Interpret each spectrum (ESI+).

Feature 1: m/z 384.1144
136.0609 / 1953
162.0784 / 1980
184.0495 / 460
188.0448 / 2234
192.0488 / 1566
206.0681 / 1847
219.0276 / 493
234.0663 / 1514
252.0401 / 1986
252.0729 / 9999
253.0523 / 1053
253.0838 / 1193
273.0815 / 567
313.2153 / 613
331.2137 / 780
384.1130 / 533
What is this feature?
Tentative: S-N6-succinyladenosine (C14H17N5O8, [M+H]+), C1(O)C(O)C(CO)OC1n1cnc2c(NC(CC(=O)O)C(=O)O)ncnc21, or a close isomer. Compound class: Purine nucleosides. Eluted at 0.8 min.
Peaks:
- 192.0488: C6H10NO6+
- 206.0681: C8H8N5O2+
- 252.0729: C9H10N5O4+
- 384.1130: precursor

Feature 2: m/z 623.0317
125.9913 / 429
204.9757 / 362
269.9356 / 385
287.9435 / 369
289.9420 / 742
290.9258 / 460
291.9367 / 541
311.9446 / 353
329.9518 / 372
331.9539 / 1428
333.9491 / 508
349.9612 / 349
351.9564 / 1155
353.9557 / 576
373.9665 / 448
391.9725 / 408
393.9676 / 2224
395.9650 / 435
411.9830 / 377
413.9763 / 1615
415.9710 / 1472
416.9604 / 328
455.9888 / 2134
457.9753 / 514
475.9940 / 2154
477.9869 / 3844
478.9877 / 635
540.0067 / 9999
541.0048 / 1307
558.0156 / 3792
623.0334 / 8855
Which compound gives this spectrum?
No confident match or formula. Eluted at 1.1 min.

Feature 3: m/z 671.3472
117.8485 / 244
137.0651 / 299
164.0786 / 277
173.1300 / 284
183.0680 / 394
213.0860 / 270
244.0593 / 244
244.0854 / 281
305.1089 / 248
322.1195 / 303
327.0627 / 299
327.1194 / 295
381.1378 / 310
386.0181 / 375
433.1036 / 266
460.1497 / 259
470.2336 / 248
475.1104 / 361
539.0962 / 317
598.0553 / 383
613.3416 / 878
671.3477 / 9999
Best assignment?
Not annotated. Eluted at 3.4 min.

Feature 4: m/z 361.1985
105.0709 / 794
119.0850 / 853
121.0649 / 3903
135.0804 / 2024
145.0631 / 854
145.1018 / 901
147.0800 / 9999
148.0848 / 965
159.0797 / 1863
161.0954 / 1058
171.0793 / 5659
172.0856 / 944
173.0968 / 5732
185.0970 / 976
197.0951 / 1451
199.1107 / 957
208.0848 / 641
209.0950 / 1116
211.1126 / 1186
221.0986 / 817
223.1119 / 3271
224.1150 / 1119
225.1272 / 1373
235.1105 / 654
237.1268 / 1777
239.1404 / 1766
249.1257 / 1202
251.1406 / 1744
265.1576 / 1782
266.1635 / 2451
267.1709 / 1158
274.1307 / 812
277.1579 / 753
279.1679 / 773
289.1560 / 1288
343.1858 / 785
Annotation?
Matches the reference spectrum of prednisolone. Formula C21H28O5, ion [M+H]+, structure C1CC2C3CCC4=CC(=O)C=CC4(C)C3C(O)CC2(C)C1(O)C(=O)CO. Could also be Aldosterone (CC12CCC(=O)C=C1CCC1C2C(O)CC2(C=O)C(C(=O)CO)CCC12). Class: Lipids and lipid-like molecules > Steroids and steroid derivatives. Eluted at 4.0 min.
Peaks:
- 119.0850: C9H11+
- 121.0649: C8H9O+
- 135.0804: C9H11O+
- 145.1018: C11H13+
- 147.0800: C10H11O+
- 159.0797: C11H11O+
- 161.0954: C11H13O+
- 171.0793: C12H11O+
- 173.0968: C12H13O+
- 185.0970: C13H13O+
- 197.0951: C14H13O+
- 199.1107: C14H15O+
- 211.1126: C15H15O+
- 225.1272: C16H17O+
- 239.1404: C17H19O+
- 249.1257: C18H17O+
- 251.1406: C18H19O+
- 265.1576: C19H21O+ loss of C2H8O4
- 267.1709: C19H23O+ loss of C2H6O4
- 277.1579: C20H21O+ loss of CH8O4
- 289.1560: C21H21O+ loss of H8O4
- 343.1858: C21H27O4+ loss of H2O

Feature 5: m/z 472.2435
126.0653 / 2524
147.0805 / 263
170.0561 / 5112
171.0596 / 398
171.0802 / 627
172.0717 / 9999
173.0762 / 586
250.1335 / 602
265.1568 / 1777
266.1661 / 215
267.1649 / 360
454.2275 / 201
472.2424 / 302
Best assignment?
Unassigned. Eluted at 3.4 min.

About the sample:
Source given for the study: animalia
Instrument: maXis
Preparation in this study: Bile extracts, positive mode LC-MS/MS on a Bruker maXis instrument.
Material: bile
Method: positive mode LC-MS/MS, maXis
Project: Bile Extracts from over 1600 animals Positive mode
